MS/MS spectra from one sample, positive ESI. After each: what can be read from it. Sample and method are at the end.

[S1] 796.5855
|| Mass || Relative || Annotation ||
|| 796.584 || 36 || C45H83NO8P+ precursor ||
|| 794.605 || 8 ||  ||
|| 793.590 || 5 ||  ||
|| 739.523 || 7 ||  ||
|| 738.512 || 11 || C41H73NO8P+ (C4H10 lost) ||
|| 737.509 || 18 || C42H74O8P+ (C3H9N lost) ||
|| 734.519 || 7 ||  ||
|| 615.534 || 7 || C40H71O4+ ||
|| 614.518 || 11 ||  ||
|| 613.521 || 17 || C40H69O4+ ||
|| 592.543 || 7 ||  ||
|| 591.534 || 11 || C38H71O4+ ||
|| 353.306 || 6 || C22H41O3+ ||
|| 185.077 || 8 ||  ||
|| 184.074 || 100 ||  ||
|| 164.991 || 5 ||  ||
|| 146.982 || 44 ||  ||
|| 86.097 || 5 || C5H12N+ ||
ID: Composition C45H83NO8P+; not identified further. Class: Glycerophospholipids. (p = 0.98). tR 493 s.

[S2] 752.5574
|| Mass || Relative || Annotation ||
|| 752.559 || 46 || C41H80NNaO7P+ precursor ||
|| 749.590 || 10 ||  ||
|| 711.517 || 7 ||  ||
|| 710.518 || 25 ||  ||
|| 709.515 || 42 || C39H75NaO7P+ (C2H5N lost) ||
|| 695.507 || 6 ||  ||
|| 694.519 || 4 ||  ||
|| 611.537 || 6 || C39H72NaO3+ ||
|| 589.553 || 15 ||  ||
|| 445.268 || 4 || C21H43NaO6P+ ||
|| 441.239 || 6 || C21H39NaO6P+ ||
|| 361.272 || 5 ||  ||
|| 308.298 || 4 ||  ||
|| 307.301 || 12 || C21H39O+ ||
|| 265.245 || 4 ||  ||
|| 185.076 || 8 ||  ||
|| 184.073 || 100 ||  ||
|| 164.008 || 28 || C2H8NNaO4P+ ||
|| 146.980 || 5 ||  ||
|| 120.966 || 14 ||  ||
ID: Composition C41H80NNaO7P+; not identified further. Class: Glycerophospholipids. Another ion of the same compound would help confirm this. (p = 0.96). tR 584 s.

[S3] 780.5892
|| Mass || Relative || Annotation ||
|| 780.589 || 93 || C43H84NNaO7P+ precursor ||
|| 723.518 || 11 ||  ||
|| 722.519 || 50 ||  ||
|| 721.516 || 100 || C40H75NaO7P+ (C3H9N lost) ||
|| 598.528 || 5 || C34H74NNaO3P+ ||
|| 597.522 || 9 ||  ||
|| 576.545 || 6 ||  ||
|| 575.541 || 14 || C38H71O3+ ||
|| 294.289 || 5 ||  ||
|| 293.284 || 19 || C20H37O+ ||
|| 184.074 || 24 ||  ||
|| 146.982 || 71 ||  ||
|| 86.097 || 5 || C5H12N+ ||
ID: Likely formula C43H84NO7P ([M+Na]+, ion C43H84NNaO7P+). Class: Glycerophospholipids. (p = 0.92). tR 787 s.

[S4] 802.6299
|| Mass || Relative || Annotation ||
|| 800.609 || 14 ||  ||
|| 799.600 || 22 ||  ||
|| 798.599 || 7 ||  ||
|| 741.533 || 5 ||  ||
|| 740.529 || 20 ||  ||
|| 739.526 || 9 ||  ||
|| 616.537 || 14 ||  ||
|| 615.531 || 9 ||  ||
|| 522.352 || 9 ||  ||
|| 354.310 || 10 ||  ||
|| 353.306 || 16 || C22H41O3+ ||
|| 185.076 || 7 ||  ||
|| 184.073 || 100 ||  ||
|| 146.983 || 17 ||  ||
ID: Likely formula C45H88NO8P ([M+H]+, ion C45H89NO8P+). Class: Glycerophospholipids. (p = 0.98). tR 578 s.

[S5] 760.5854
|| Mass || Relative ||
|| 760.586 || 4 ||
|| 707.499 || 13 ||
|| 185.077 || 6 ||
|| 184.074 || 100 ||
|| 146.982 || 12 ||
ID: Likely formula C42H82NO8P ([M+H]+, ion C42H83NO8P+). Class: Glycerophospholipids. (p = 0.90). tR 566 s.

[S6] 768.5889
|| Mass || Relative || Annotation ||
|| 768.589 || 30 || C42H84NNaO7P+ precursor ||
|| 766.573 || 12 ||  ||
|| 710.519 || 16 ||  ||
|| 709.515 || 36 || C39H75NaO7P+ (C3H9N lost) ||
|| 708.503 || 6 ||  ||
|| 707.500 || 13 ||  ||
|| 585.522 || 4 ||  ||
|| 564.544 || 5 ||  ||
|| 563.541 || 11 || C37H71O3+ ||
|| 185.077 || 4 ||  ||
|| 184.074 || 100 ||  ||
|| 146.982 || 25 ||  ||
ID: Formula C42H84NO7P ([M+Na]+), rings plus double bonds: 2. No structure assigned. tR 786 s.

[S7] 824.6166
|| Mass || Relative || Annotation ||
|| 824.615 || 35 || C45H88NNaO8P+ precursor ||
|| 822.600 || 45 ||  ||
|| 821.622 || 8 ||  ||
|| 767.564 || 9 ||  ||
|| 766.562 || 21 ||  ||
|| 765.541 || 39 || C42H79NaO8P+ (C3H9N lost) ||
|| 764.543 || 10 ||  ||
|| 763.530 || 28 ||  ||
|| 707.497 || 11 || C39H73NaO7P+ ||
|| 642.555 || 8 ||  ||
|| 641.544 || 14 ||  ||
|| 640.538 || 8 ||  ||
|| 639.537 || 25 || C42H71O4+ ||
|| 617.550 || 15 ||  ||
|| 544.340 || 5 ||  ||
|| 485.265 || 5 || C23H43NaO7P+ ||
|| 354.306 || 7 ||  ||
|| 353.307 || 20 || C22H41O3+ ||
|| 185.078 || 8 ||  ||
|| 184.073 || 100 ||  ||
|| 146.982 || 51 ||  ||
|| 86.101 || 6 ||  ||
ID: Composition C45H88NNaO8P+; not identified further. Class: Glycerophospholipids. Another ion of the same compound would help confirm this. (p = 0.94). tR 578 s.

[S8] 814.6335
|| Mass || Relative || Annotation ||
|| 814.624 || 5 ||  ||
|| 812.618 || 7 ||  ||
|| 812.534 || 7 ||  ||
|| 631.565 || 10 || C41H75O4+ ||
|| 629.552 || 7 || C41H73O4+ ||
|| 627.533 || 4 ||  ||
|| 605.546 || 12 ||  ||
|| 207.999 || 33 ||  ||
|| 184.074 || 100 ||  ||
|| 124.999 || 4 || C2H6O4P+ ||
ID: Likely formula C46H88NO8P ([M+H]+, ion C46H89NO8P+). Class: Glycerophospholipids. (p = 0.91). tR 465 s.

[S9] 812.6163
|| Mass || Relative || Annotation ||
|| 812.616 || 12 || C46H87NO8P+ precursor ||
|| 809.590 || 5 ||  ||
|| 750.508 || 4 ||  ||
|| 605.551 || 5 || C39H73O4+ ||
|| 207.997 || 21 ||  ||
|| 185.076 || 5 ||  ||
|| 184.074 || 100 ||  ||
|| 146.983 || 9 ||  ||
ID: Likely formula C46H86NO8P ([M+H]+, ion C46H87NO8P+). Class: Glycerophospholipids. (p = 0.91). tR 604 s.

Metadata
Mass spectrometer: maXis
Run type: blank
Method: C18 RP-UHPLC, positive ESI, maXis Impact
Dataset: Sytem wide MS class 2018 Food group 1 meat
